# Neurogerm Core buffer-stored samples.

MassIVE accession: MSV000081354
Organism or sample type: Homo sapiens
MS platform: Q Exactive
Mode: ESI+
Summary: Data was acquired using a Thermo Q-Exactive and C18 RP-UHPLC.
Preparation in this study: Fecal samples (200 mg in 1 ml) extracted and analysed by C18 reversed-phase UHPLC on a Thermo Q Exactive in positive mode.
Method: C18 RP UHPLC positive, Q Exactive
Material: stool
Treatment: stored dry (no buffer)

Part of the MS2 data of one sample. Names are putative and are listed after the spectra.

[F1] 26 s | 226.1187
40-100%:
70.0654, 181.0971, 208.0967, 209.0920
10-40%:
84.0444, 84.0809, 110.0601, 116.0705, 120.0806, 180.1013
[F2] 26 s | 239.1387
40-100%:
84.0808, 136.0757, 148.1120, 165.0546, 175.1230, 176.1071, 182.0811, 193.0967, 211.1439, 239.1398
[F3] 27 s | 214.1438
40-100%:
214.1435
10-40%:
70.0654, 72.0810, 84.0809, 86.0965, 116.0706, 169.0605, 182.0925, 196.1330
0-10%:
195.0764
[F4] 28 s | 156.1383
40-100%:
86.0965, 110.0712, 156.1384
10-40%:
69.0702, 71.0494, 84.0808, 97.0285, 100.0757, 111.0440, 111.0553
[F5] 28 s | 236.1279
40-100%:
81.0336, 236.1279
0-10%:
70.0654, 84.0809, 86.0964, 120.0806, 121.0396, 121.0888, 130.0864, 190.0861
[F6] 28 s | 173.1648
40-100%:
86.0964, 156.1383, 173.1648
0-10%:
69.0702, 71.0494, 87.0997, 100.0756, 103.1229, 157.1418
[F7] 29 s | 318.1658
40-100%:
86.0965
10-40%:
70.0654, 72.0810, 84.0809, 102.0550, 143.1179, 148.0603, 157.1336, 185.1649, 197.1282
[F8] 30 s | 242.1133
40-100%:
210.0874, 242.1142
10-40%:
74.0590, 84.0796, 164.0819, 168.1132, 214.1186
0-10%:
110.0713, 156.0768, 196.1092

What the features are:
F1 (226.1187): Likely formula C10H15N3O3 ([M+H]+, ion C10H16N3O3+). Class: Carboxylic acids and derivatives.
Fragment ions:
- m/z 209.0920 C10H13N2O3+ loss of NH3
- m/z 181.0971 C9H13N2O2+ loss of CH3NO
- m/z 120.0806 C8H10N+
- m/z 116.0705 C5H10NO2+
- m/z 110.0601 C6H8NO+
- m/z 84.0809 C5H10N+
- m/z 84.0444 C4H6NO+
- m/z 70.0654 C4H8N+
F2 (239.1387): Ion formula probably C12H19N2O3+. Class: Carboxylic acids and derivatives. Estimated probability 0.80.
Fragment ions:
- m/z 239.1398 C12H19N2O3+ precursor
- m/z 211.1439 C11H19N2O2+ loss of CO
- m/z 193.0967 C10H13N2O2+ loss of C2H6O
- m/z 182.0811 C9H12NO3+ loss of C3H7N
- m/z 176.1071 C11H14NO+ loss of CH5NO2
- m/z 175.1230 C11H15N2+ loss of CH2O2 + H2O
- m/z 165.0546 C9H9O3+ loss of C3H10N2
- m/z 148.1120 C10H14N+ loss of C2H5NO3
- m/z 136.0757 C8H10NO+
- m/z 84.0808 C5H10N+
F3 (214.1438): Likely formula C11H19NO3 ([M+H]+, ion C11H20NO3+). Class: Carboxylic acids and derivatives.
Fragment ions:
- m/z 214.1435 C11H20NO3+ precursor
- m/z 196.1330 C11H18NO2+ loss of H2O
- m/z 116.0706 C5H10NO2+ loss of C6H10O
- m/z 86.0965 C5H12N+
- m/z 84.0809 C5H10N+
- m/z 72.0810 C4H10N+
- m/z 70.0654 C4H8N+
F4 (156.1383): Ion formula C9H18NO+; adduct and structure open. Estimated probability 0.99.
Fragment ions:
- m/z 156.1384 C9H18NO+ precursor
- m/z 100.0757 C5H10NO+ loss of C4H8
- m/z 86.0965 C5H12N+ loss of C4H6O
- m/z 84.0808 C5H10N+ loss of C4H8O
- m/z 71.0494 C4H7O+ loss of C5H11N
- m/z 69.0702 C5H9+ loss of C4H9NO
Chance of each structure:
- N-pent-4-enylbutanamide, C=CCCCNC(=O)CCC as [M+H]+: 30%
- N-(4-hydroxypentyl)butanamide, CCCC(=O)NCCCC(C)O as [M+H-H2O]+: 8%
- not listed: 62%
F5 (236.1279): Ion formula C13H18NO3+; adduct and structure open.
Fragment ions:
- m/z 236.1279 C13H18NO3+ precursor
- m/z 190.0861 C11H12NO2+ loss of C2H6O
- m/z 130.0864 C6H12NO2+
- m/z 121.0888 C8H11N+•
- m/z 120.0806 C8H10N+
- m/z 86.0964 C5H12N+
- m/z 84.0809 C5H10N+
- m/z 81.0336 C5H5O+
- m/z 70.0654 C4H8N+
F6 (173.1648): Likely formula C9H20N2O ([M+H]+, ion C9H21N2O+). Class: Carboximidic acids and derivatives. Estimated probability 0.99.
Fragment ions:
- m/z 173.1648 C9H21N2O+ precursor
- m/z 156.1383 C9H18NO+ loss of NH3
- m/z 103.1229 C5H15N2+ loss of C4H6O
- m/z 100.0756 C5H10NO+ loss of C4H11N
- m/z 86.0964 C5H12N+ loss of C4H9NO
- m/z 71.0494 C4H7O+
Chance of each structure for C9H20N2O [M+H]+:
- N-(5-aminopentyl)butanamide, CCCC(=O)NCCCCCN (in silico): 11%
- N-(5-aminopentyl)-2-methylpropanamide, CC(C)C(=O)NCCCCCN: 5%
- not listed: 84%
F7 (318.1658): Likely formula C13H23N3O6 ([M+H]+, ion C13H24N3O6+). Class: Polypeptides. Estimated probability 0.97.
Fragment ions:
- m/z 197.1282 C10H17N2O2+
- m/z 185.1649 C10H21N2O+
- m/z 157.1336 C8H17N2O+
- m/z 148.0603 C5H10NO4+
- m/z 143.1179 C7H15N2O+
- m/z 102.0550 C4H8NO2+
- m/z 86.0965 C5H12N+
- m/z 84.0809 C5H10N+
- m/z 72.0810 C4H10N+
- m/z 70.0654 C4H8N+
F8 (242.1133): Likely formula C10H15N3O4 ([M+H]+, ion C10H16N3O4+).
Fragment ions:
- m/z 242.1142 C10H16N3O4+ precursor
- m/z 214.1186 C9H16N3O3+ loss of CO
- m/z 210.0874 C9H12N3O3+ loss of CH4O
- m/z 168.1132 C8H14N3O+ loss of C2H2O3
- m/z 164.0819 C8H10N3O+ loss of C2H6O3
- m/z 156.0768 C6H10N3O2+ loss of C4H6O2
- m/z 110.0713 C5H8N3+
Chance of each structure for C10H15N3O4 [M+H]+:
- COCCC(=O)NC(Cc1cnc[nH]1)C(=O)O: 34%
- 2-imino-3-methylene-5-(carboxy-threoninyl)pyrrolidine, C=C1CC(C(=O)NC(C(=O)O)C(C)O)NC1=N: 4%
- not listed: 62%
